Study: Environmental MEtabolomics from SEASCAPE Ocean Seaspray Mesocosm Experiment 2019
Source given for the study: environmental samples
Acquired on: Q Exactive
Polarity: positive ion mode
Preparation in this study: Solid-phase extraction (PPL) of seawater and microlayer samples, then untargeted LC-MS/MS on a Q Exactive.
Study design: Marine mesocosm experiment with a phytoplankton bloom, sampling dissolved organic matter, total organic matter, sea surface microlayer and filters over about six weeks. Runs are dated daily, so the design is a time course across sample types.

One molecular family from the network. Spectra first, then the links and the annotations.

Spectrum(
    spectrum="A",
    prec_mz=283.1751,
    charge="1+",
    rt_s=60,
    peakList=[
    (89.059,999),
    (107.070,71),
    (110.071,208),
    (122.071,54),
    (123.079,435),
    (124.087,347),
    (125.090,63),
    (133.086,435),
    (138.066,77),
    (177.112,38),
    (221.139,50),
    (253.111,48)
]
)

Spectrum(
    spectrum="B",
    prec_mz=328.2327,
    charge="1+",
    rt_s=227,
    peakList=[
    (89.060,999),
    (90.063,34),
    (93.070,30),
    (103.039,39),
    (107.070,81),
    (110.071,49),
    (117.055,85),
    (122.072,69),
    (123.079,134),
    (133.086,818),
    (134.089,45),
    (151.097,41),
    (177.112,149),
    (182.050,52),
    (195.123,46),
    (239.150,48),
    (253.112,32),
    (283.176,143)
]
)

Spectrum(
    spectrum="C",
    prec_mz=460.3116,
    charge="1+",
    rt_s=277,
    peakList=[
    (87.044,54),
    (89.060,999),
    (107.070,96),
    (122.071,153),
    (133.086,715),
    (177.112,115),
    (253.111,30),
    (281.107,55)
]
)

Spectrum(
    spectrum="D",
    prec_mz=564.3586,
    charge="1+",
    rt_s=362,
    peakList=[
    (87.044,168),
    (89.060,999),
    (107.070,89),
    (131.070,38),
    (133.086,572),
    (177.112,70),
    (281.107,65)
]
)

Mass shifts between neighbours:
D - C: 104.047 (+C4H8O3)
D - A: 281.184 (+C12H27NO6)
C - B: 132.079 (+C6H12O3)

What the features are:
D: C24H50O13, [M+NH4]+: dodecaethylene glycol or an isomer (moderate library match). OCCOCCOCCOCCOCCOCCOCCOCCOCCOCCOCCOCCO
C: Likely formula C20H42O10 ([M+NH4]+, ion C20H46NO10+).
A: Main product ions: 133.086 C6H13O3+, 107.070 C4H11O3+, 89.059 C4H9O2+. Ion formula C12H27O7+; adduct and structure open. Likely class: Organooxygen compounds. May be an in-source fragment. Confidence 1.00.
B: Likely formula C14H30O7 ([M+NH4]+, ion C14H34NO7+). Likely class: Organooxygen compounds.
